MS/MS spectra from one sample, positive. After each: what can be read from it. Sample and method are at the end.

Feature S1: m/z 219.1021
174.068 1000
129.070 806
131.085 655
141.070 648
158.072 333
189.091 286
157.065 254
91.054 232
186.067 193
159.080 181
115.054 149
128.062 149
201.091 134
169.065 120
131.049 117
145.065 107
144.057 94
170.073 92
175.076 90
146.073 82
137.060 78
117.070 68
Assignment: The ion is C13H15O3+. (p = 1.00). Eluted at 6.8 min.
Peak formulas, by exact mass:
  91.054: C7H7+
  115.054: C9H7+
  117.070: C9H9+
  128.062: C10H8+•
  129.070: C10H9+ loss of C3H6O3
  131.049: C9H7O+ loss of C4H8O2
  131.085: C10H11+ loss of C3H4O3
  137.060: C8H9O2+ loss of C5H6O
  141.070: C11H9+ loss of C2H6O3
  145.065: C10H9O+ loss of C3H6O2
  157.065: C11H9O+ loss of C2H6O2
  158.072: C11H10O+•
  159.080: C11H11O+ loss of C2H4O2
  169.065: C12H9O+ loss of CH6O2
  174.068: C11H10O2+•
  175.076: C11H11O2+ loss of C2H4O
  186.067: C12H10O2+•
  189.091: C12H13O2+ loss of CH2O
  201.091: C13H13O2+ loss of H2O

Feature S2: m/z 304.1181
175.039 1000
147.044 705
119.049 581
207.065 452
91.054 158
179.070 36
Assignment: The ion is C16H18NO5+. Class: Cinnamic acids and derivatives. (p = 1.00). Eluted at 6.8 min.
Peak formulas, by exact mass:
  91.054: C7H7+
  119.049: C8H7O+
  147.044: C9H7O2+
  175.039: C10H7O3+
  207.065: C11H11O4+ loss of C5H7NO

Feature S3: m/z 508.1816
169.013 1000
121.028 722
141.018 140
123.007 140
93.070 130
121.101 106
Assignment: C24H30NO11+ fits the precursor and fragments; [M+NH4]+ of C24H26O11. Structure not assigned. Eluted at 6.5 min.
Peak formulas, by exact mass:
  93.070: C7H9+
  121.028: C7H5O2+
  121.101: C9H13+
  141.018: C6H5O4+
  169.013: C7H5O5+

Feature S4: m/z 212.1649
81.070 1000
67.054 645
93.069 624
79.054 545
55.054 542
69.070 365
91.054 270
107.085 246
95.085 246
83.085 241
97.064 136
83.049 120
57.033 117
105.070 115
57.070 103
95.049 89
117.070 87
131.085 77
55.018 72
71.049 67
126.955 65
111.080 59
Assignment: The ion is C12H22NO2+. (p = 1.00). Eluted at 6.8 min.
Peak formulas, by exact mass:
  55.018: C3H3O+
  55.054: C4H7+
  57.033: C3H5O+
  57.070: C4H9+
  67.054: C5H7+
  69.070: C5H9+
  71.049: C4H7O+
  79.054: C6H7+
  81.070: C6H9+
  83.049: C5H7O+
  83.085: C6H11+
  91.054: C7H7+
  93.069: C7H9+
  95.049: C6H7O+
  95.085: C7H11+
  97.064: C6H9O+
  105.070: C8H9+
  107.085: C8H11+
  111.080: C7H11O+
  117.070: C9H9+ loss of C3H13NO2
  131.085: C10H11+ loss of C2H11NO2

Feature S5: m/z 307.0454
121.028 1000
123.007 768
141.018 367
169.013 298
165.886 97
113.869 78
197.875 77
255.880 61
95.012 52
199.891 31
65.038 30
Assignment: C14H11O8+; most likely C14H10O8 as [M+H]+. No structure assigned. (p = 0.92). Eluted at 6.5 min.
Peak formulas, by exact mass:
  95.012: C5H3O2+
  121.028: C7H5O2+
  141.018: C6H5O4+
  169.013: C7H5O5+

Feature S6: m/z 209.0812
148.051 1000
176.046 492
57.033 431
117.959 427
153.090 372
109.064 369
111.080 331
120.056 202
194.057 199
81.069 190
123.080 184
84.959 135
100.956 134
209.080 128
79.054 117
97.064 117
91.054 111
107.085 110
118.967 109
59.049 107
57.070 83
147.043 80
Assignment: C11H13O4+; most likely C11H12O4 as [M+H]+. No structure assigned. (p = 0.92). Eluted at 6.9 min.
Peak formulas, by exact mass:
  57.033: C3H5O+
  57.070: C4H9+
  59.049: C3H7O+
  79.054: C6H7+
  81.069: C6H9+
  91.054: C7H7+
  97.064: C6H9O+
  107.085: C8H11+
  109.064: C7H9O+
  111.080: C7H11O+ loss of C4H2O3
  120.056: C8H8O+•
  123.080: C8H11O+ loss of C3H2O3
  147.043: C9H7O2+ loss of C2H6O2
  148.051: C9H8O2+•
  153.090: C9H13O2+ loss of C2O2
  176.046: C10H8O3+•
  194.057: C10H10O4+•
  209.080: C11H13O4+ precursor

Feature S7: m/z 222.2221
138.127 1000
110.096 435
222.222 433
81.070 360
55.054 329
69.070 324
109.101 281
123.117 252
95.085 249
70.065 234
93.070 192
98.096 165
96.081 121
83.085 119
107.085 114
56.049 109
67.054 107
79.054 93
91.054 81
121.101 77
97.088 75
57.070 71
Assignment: C15H28N+; most likely C15H27N as [M+H]+. No structure assigned. (p = 0.81). Eluted at 6.5 min.
Peak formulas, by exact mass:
  55.054: C4H7+
  56.049: C3H6N+
  57.070: C4H9+
  67.054: C5H7+
  69.070: C5H9+
  70.065: C4H8N+
  79.054: C6H7+
  81.070: C6H9+
  83.085: C6H11+
  91.054: C7H7+
  93.070: C7H9+
  95.085: C7H11+
  96.081: C6H10N+
  98.096: C6H12N+
  107.085: C8H11+
  109.101: C8H13+
  110.096: C7H12N+
  121.101: C9H13+
  123.117: C9H15+ loss of C6H13N
  138.127: C9H16N+ loss of C6H12
  222.222: C15H28N+ precursor

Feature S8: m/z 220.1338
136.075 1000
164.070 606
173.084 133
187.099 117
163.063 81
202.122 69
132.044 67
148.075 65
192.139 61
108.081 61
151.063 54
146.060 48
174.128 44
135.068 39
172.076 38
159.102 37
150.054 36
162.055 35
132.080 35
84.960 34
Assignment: C13H18NO2+; most likely C13H17NO2 as [M+H]+. No structure assigned. (p = 0.84). Eluted at 6.6 min.
Peak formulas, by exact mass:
  108.081: C7H10N+
  132.044: C8H6NO+ loss of C5H12O
  136.075: C8H10NO+ loss of C5H8O
  146.060: C9H8NO+ loss of C4H10O
  148.075: C9H10NO+ loss of C4H8O
  164.070: C9H10NO2+ loss of C4H8
  173.084: C11H11NO+•
  174.128: C12H16N+ loss of CH2O2
  187.099: C12H13NO+•
  202.122: C13H16NO+ loss of H2O

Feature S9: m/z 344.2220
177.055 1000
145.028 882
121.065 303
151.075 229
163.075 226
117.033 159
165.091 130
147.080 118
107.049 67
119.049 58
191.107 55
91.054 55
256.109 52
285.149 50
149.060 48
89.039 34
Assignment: The ion is C21H30NO3+. (p = 0.95). Eluted at 6.3 min.
Peak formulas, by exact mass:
  91.054: C7H7+
  107.049: C7H7O+
  117.033: C8H5O+
  119.049: C8H7O+
  121.065: C8H9O+
  145.028: C9H5O2+
  147.080: C10H11O+
  149.060: C9H9O2+
  151.075: C9H11O2+
  163.075: C10H11O2+
  165.091: C10H13O2+
  177.055: C10H9O3+
  191.107: C12H15O2+
  285.149: C18H21O3+ loss of C3H9N

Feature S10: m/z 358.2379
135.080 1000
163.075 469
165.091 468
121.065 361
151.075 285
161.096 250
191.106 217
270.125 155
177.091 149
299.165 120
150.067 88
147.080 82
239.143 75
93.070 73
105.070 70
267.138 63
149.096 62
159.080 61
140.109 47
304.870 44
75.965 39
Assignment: The ion is C22H32NO3+. Class: Stilbenes. (p = 0.94). Eluted at 6.8 min.
Peak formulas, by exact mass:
  93.070: C7H9+
  105.070: C8H9+
  121.065: C8H9O+
  135.080: C9H11O+
  147.080: C10H11O+
  149.096: C10H13O+
  151.075: C9H11O2+
  159.080: C11H11O+
  161.096: C11H13O+
  163.075: C10H11O2+
  165.091: C10H13O2+
  177.091: C11H13O2+
  191.106: C12H15O2+
  239.143: C17H19O+
  270.125: C17H18O3+•

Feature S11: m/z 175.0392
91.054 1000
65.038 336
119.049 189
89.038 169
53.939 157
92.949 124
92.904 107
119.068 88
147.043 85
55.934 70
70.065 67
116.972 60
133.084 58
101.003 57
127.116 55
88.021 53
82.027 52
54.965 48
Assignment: The ion is C10H7O3+. May be an in-source fragment. (p = 0.92). Eluted at 6.8 min.
Peak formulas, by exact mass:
  89.038: C7H5+ loss of C3H2O3
  91.054: C7H7+ loss of C3O3
  119.049: C8H7O+ loss of C2O2
  147.043: C9H7O2+ loss of CO

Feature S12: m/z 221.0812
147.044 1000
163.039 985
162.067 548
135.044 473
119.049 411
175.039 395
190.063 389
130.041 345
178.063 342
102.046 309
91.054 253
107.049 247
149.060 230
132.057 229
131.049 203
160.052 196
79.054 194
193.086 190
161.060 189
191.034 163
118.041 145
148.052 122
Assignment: The ion is C12H13O4+. Class: Cinnamic acids and derivatives. (p = 1.00). Eluted at 6.8 min.
Peak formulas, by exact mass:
  79.054: C6H7+
  91.054: C7H7+
  102.046: C8H6+•
  107.049: C7H7O+
  118.041: C8H6O+•
  119.049: C8H7O+
  130.041: C9H6O+•
  131.049: C9H7O+ loss of C3H6O3
  132.057: C9H8O+•
  135.044: C8H7O2+ loss of C4H6O2
  147.044: C9H7O2+ loss of C3H6O2
  148.052: C9H8O2+•
  149.060: C9H9O2+ loss of C3H4O2
  160.052: C10H8O2+•
  161.060: C10H9O2+ loss of C2H4O2
  162.067: C10H10O2+•
  163.039: C9H7O3+ loss of C3H6O
  175.039: C10H7O3+ loss of C2H6O
  178.063: C10H10O3+•
  190.063: C11H10O3+•
  191.034: C10H7O4+ loss of C2H6
  193.086: C11H13O3+ loss of CO

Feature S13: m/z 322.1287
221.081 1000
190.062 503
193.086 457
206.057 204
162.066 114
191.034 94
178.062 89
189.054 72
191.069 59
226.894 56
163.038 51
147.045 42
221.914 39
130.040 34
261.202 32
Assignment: The ion is C16H20NO6+. Class: Cinnamic acids and derivatives. (p = 0.99). Eluted at 6.5 min.
Peak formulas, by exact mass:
  147.045: C9H7O2+
  162.066: C10H10O2+•
  163.038: C9H7O3+
  189.054: C11H9O3+
  190.062: C11H10O3+•
  191.034: C10H7O4+
  191.069: C11H11O3+
  193.086: C11H13O3+
  206.057: C11H10O4+•
  221.081: C12H13O4+

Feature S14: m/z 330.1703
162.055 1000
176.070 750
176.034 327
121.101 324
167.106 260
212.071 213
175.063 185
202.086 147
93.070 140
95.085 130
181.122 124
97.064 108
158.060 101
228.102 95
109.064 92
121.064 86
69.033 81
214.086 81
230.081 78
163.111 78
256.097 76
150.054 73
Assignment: The ion is C19H24NO4+. (p = 0.99). Eluted at 6.5 min.
Peak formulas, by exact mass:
  69.033: C4H5O+
  93.070: C7H9+
  95.085: C7H11+
  97.064: C6H9O+
  109.064: C7H9O+
  121.064: C8H9O+
  121.101: C9H13+
  150.054: C8H8NO2+
  158.060: C10H8NO+
  162.055: C9H8NO2+
  163.111: C11H15O+
  167.106: C10H15O2+
  175.063: C10H9NO2+•
  176.034: C9H6NO3+
  176.070: C10H10NO2+
  181.122: C11H17O2+
  202.086: C12H12NO2+
  212.071: C13H10NO2+
  214.086: C13H12NO2+
  228.102: C14H14NO2+
  230.081: C13H12NO3+

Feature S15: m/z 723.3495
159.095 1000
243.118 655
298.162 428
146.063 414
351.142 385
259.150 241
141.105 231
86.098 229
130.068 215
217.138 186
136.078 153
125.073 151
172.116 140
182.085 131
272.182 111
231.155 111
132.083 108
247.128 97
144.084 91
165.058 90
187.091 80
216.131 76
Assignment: Not annotated. Eluted at 6.3 min.

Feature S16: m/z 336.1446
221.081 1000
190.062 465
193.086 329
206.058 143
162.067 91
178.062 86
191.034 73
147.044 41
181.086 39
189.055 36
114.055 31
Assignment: The ion is C17H22NO6+. Class: Cinnamic acids and derivatives. (p = 1.00). Eluted at 6.6 min.
Peak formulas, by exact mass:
  147.044: C9H7O2+
  190.062: C11H10O3+•
  191.034: C10H7O4+
  193.086: C11H13O3+
  206.058: C11H10O4+•
  221.081: C12H13O4+

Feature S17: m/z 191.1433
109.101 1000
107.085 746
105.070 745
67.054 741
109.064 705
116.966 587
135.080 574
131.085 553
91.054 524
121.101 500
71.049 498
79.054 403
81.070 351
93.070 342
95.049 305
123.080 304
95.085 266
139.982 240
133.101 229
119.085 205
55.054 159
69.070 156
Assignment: The ion is C13H19O+. (p = 0.99). Eluted at 6.7 min.
Peak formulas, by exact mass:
  55.054: C4H7+
  67.054: C5H7+
  69.070: C5H9+
  71.049: C4H7O+
  79.054: C6H7+
  81.070: C6H9+
  91.054: C7H7+
  93.070: C7H9+ loss of C6H10O
  95.049: C6H7O+ loss of C7H12
  95.085: C7H11+ loss of C6H8O
  105.070: C8H9+ loss of C5H10O
  107.085: C8H11+ loss of C5H8O
  109.064: C7H9O+ loss of C6H10
  109.101: C8H13+ loss of C5H6O
  119.085: C9H11+ loss of C4H8O
  121.101: C9H13+ loss of C4H6O
  123.080: C8H11O+ loss of C5H8
  131.085: C10H11+ loss of C3H8O
  133.101: C10H13+ loss of C3H6O
  135.080: C9H11O+ loss of C4H8
Ranked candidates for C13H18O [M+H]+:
  4-(2,6,6-trimethylcyclohex-2-en-1-ylidene)but-3-en-2-one, CC(=O)C=C=C1C(C)=CCCC1(C)C, p=0.23
  4-(6,6-dimethyl-2-bicyclo[3.1.1]hept-2-enyl)but-3-en-2-one, CC(=O)C=CC1=CCC2CC1C2(C)C, p=0.15
  something else, p=0.62

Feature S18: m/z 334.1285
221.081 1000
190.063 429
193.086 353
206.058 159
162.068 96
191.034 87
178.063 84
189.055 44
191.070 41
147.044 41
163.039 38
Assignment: The ion is C17H20NO6+. Class: Cinnamic acids and derivatives. (p = 1.00). Eluted at 6.8 min.
Peak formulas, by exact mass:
  147.044: C9H7O2+
  189.055: C11H9O3+
  190.063: C11H10O3+•
  191.034: C10H7O4+
  191.070: C11H11O3+
  193.086: C11H13O3+
  206.058: C11H10O4+•
  221.081: C12H13O4+

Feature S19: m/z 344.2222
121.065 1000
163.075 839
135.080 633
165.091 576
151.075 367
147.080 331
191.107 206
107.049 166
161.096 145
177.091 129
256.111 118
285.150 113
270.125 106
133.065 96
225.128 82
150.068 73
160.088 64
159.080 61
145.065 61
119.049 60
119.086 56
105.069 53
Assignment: Ion formula probably C21H30NO3+. (p = 0.64). Eluted at 6.7 min.
Peak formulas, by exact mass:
  105.069: C8H9+
  107.049: C7H7O+
  119.049: C8H7O+
  119.086: C9H11+
  121.065: C8H9O+
  133.065: C9H9O+
  135.080: C9H11O+
  145.065: C10H9O+
  147.080: C10H11O+
  151.075: C9H11O2+
  159.080: C11H11O+
  161.096: C11H13O+
  163.075: C10H11O2+
  165.091: C10H13O2+
  177.091: C11H13O2+
  191.107: C12H15O2+
  225.128: C16H17O+

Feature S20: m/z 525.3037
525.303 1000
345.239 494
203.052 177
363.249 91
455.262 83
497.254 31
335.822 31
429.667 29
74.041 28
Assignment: C26H46NaO9+; most likely C26H46O9 as [M+Na]+. No structure assigned. (p = 0.94). Eluted at 6.4 min.
Peak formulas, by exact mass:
  203.052: C6H12NaO6+
  345.239: C20H34NaO3+
  363.249: C20H36NaO4+
  525.303: C26H46NaO9+ precursor

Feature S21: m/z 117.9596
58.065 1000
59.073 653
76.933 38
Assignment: No annotation. Eluted at 6.9 min.

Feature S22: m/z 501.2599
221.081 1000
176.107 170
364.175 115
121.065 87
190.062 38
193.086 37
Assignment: C27H37N2O7+; most likely C27H36N2O7 as [M+H]+. No structure assigned. (p = 0.92). Eluted at 6.3 min.
Peak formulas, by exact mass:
  121.065: C8H9O+
  176.107: C11H14NO+
  221.081: C12H13O4+
  364.175: C19H26NO6+

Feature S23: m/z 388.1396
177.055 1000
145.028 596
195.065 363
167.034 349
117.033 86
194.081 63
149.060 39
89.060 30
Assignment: Ion formula probably C20H22NO7+. (p = 0.73). Eluted at 6.7 min.
Peak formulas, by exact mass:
  117.033: C8H5O+
  145.028: C9H5O2+
  167.034: C8H7O4+
  177.055: C10H9O3+
  194.081: C10H12NO3+
  195.065: C10H11O4+

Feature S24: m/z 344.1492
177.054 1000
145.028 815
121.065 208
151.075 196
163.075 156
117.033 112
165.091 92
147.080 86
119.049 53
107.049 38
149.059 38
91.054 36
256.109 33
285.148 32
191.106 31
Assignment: [M+H]+ of C19H21NO5. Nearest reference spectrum n-feruloyl-3-methoxytyramine, COc1cc(C=CC(O)=NCCc2ccc(O)c(OC)c2)ccc1O; the fit is partial, so an isomer is as likely. Class: Phenylpropanoids and polyketides > Cinnamic acids and derivatives. Eluted at 6.3 min.
Peak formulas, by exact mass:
  117.033: C8H5O+
  119.049: C8H7O+
  145.028: C9H5O2+
  149.059: C9H9O2+
  151.075: C9H11O2+
  177.054: C10H9O3+

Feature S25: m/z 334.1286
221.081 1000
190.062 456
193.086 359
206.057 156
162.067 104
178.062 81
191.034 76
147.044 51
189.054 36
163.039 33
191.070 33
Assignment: The ion is C17H20NO6+. Class: Cinnamic acids and derivatives. (p = 1.00). Eluted at 6.2 min.
Peak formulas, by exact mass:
  147.044: C9H7O2+
  162.067: C10H10O2+•
  190.062: C11H10O3+•
  191.034: C10H7O4+
  193.086: C11H13O3+
  206.057: C11H10O4+•
  221.081: C12H13O4+

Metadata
Source: Piper fimbriulatum
Preparation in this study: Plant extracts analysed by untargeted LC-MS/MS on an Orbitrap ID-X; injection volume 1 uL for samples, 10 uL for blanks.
Method: Orbitrap ID-X, LC-MS/MS
Study: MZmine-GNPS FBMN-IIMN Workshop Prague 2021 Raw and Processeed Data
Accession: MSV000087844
